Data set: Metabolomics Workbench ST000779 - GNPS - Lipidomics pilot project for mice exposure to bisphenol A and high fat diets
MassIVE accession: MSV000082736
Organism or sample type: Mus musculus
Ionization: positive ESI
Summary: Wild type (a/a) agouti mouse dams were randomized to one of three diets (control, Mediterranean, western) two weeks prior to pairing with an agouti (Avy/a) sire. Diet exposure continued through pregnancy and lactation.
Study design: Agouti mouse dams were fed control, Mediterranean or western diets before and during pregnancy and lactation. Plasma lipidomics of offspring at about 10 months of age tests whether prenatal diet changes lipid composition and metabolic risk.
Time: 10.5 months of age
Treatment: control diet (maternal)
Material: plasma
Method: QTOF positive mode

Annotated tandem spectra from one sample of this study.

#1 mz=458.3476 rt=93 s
441.3215	999	C25H45O6+
458.3477	973	C25H48NO6+ (precursor)
315.1809	649	C16H27O6+
400.3430	431	C23H46NO4+
165.0906	133	C10H13O2+
217.0171	128
291.2317	111
209.1170	78	C12H17O3+
247.2064	63	C17H27O+
89.0607	49
133.0866	43
177.1125	36
411.0478	34
121.0656	31
Result: The ion is C25H48NO6+. Likely class: Benzene and substituted derivatives.

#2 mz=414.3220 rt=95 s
271.1539	999	C14H23O5+
397.2949	978	C23H41O5+
414.3222	367	C23H44NO5+ (precursor)
165.0897	230
209.1189	111	C12H17O3+
121.0649	78	C8H9O+
89.0616	57
147.0808	51	C10H11O+
291.2408	47
270.3096	42
71.0878	42
85.1013	40	C6H13+
183.1023	35
247.2042	35
Result: The ion is C23H44NO5+.

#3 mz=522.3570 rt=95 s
184.0735	999	C5H15NO4P+
522.3553	933	C26H53NO7P+ (precursor)
504.3458	110	C26H51NO6P+
507.3275	32
520.7095	23
86.0981	23
Result: The ion is C26H53NO7P+. Likely class: Glycerophospholipids.

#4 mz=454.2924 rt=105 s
313.2736	999	C19H37O3+
454.2938	975	C21H45NO7P+ (precursor)
436.2810	325
393.2397	81	C19H38O6P+
282.2797	68	C18H36NO+
62.0630	20
Result: lysophosphatidylethanolamine; LPE 16:0; C21H44NO7P; [M+H]+.

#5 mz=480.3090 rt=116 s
339.2900	999	C21H39O3+
319.1949	467
462.2986	342	C23H45NO6P+
337.2052	318
401.1978	225
184.0728	101	C9H12O4+•
439.2489	95
308.2943	91	C20H38NO+
240.0991	84	C8H19NO5P+
104.1070	64	C5H14NO+
419.2567	62	C21H40O6P+
181.0262	60	C5H10O5P+
325.2148	57	C15H34O5P+
379.2267	52	C18H36O6P+
Result: The ion is C23H47NO7P+. Likely class: Glycerophospholipids.

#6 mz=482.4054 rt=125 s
482.4059	999	C25H56NO7+ (precursor)
283.1765	814	C12H27O7+
465.3801	229	C25H53O7+
177.1123	91
133.0865	90
89.0612	78
239.1493	28
195.1225	22
Result: Likely formula C25H52O7 ([M+NH4]+, ion C25H56NO7+). Likely class: Organooxygen compounds.
Candidates for C25H52O7 [M+NH4]+, with the chance of each: 22% CCCCCCCCCCCCCOCCOCCOCCOCCOCCOCCO | 10% CCCCCCCCCCCC(C)OCCOCCOCCOCCOCCOCCO (in silico) | 68% other

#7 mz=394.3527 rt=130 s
195.1231	999	C8H19O5+
377.3275	354	C21H45O5+
394.3544	183	C21H48NO5+ (precursor)
89.0606	118
133.0861	85
177.1123	56
151.0953	45
Result: Likely formula C21H44O5 ([M+NH4]+, ion C21H48NO5+). Likely class: Organooxygen compounds.
Candidates for C21H44O5 [M+NH4]+, with the chance of each: 26% 2-[2-[2-(2-tridecoxyethoxy)ethoxy]ethoxy]ethanol, CCCCCCCCCCCCCOCCOCCOCCOCCO | 3% 2-[2-[2-[2-(11-methyldodecoxy)ethoxy]ethoxy]ethoxy]ethanol, CC(C)CCCCCCCCCCOCCOCCOCCOCCO | 71% other

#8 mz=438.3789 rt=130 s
239.1493	999	C10H23O6+
438.3799	602	C23H52NO6+ (precursor)
421.3534	377	C23H49O6+
133.0865	121
89.0613	97
177.1125	67
377.3251	61
195.1231	55	C8H19O5+
394.3551	34
151.0970	28
397.2049	27
Result: Likely formula C23H48O6 ([M+NH4]+, ion C23H52NO6+). Likely class: Organooxygen compounds.
Candidates for C23H48O6 [M+NH4]+, with the chance of each: 20% 2-[2-[2-[2-(2-tridecoxyethoxy)ethoxy]ethoxy]ethoxy]ethanol, CCCCCCCCCCCCCOCCOCCOCCOCCOCCO | 8% CCCCCCCCCCCC(C)OCCOCCOCCOCCOCCO (in silico) | 3% CC(C)CC(C)CCCC(C)CCOCCOCCOCCOCCOCCO | 69% other

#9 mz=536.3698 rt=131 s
508.3759	999	C26H55NO6P+
536.3717	995	C27H55NO7P+ (precursor)
443.3363	371
184.0731	312	C5H15NO4P+
518.3613	98	C27H53NO6P+
438.3788	85
464.3126	52	C23H47NO6P+
421.3562	51
104.1072	31
239.1469	29
506.7877	20
Result: lysophosphatidylcholine; LPC 19:1; C27H54NO7P; [M+H]+.

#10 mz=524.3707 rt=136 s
184.0735	999	C5H15NO4P+
524.3723	906	C26H55NO7P+ (precursor)
506.3627	173	C26H53NO6P+
522.7202	33
86.0977	30
489.2258	26
104.1076	25
341.3061	25
124.9999	25
Result: Lipid: LPC 18:0 (C26H54NO7P, [M+H]+).

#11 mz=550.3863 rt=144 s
550.3889	999	C28H57NO7P+ (precursor)
184.0741	710	C5H15NO4P+
530.3806	192
506.3604	95	C26H53NO6P+
527.3803	82
471.3079	80
508.3287	44
532.3770	44	C28H55NO6P+
546.3513	41
524.3725	28
341.3087	19
487.2798	15
528.3890	15
Result: Likely formula C28H56NO7P ([M+H]+, ion C28H57NO7P+). Likely class: Glycerophospholipids.

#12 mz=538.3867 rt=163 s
538.3869	999	C27H57NO7P+ (precursor)
184.0730	235	C5H15NO4P+
313.2055	217
429.2538	176
451.3395	131
520.3746	73
295.1980	43
451.2329	39
369.2326	37
104.1079	32	C5H14NO+
331.2155	25
313.2708	15
327.2245	15
536.6864	14
Result: [M+H]+ of LPC 19:0, C27H56NO7P (rule-based lipid annotation).
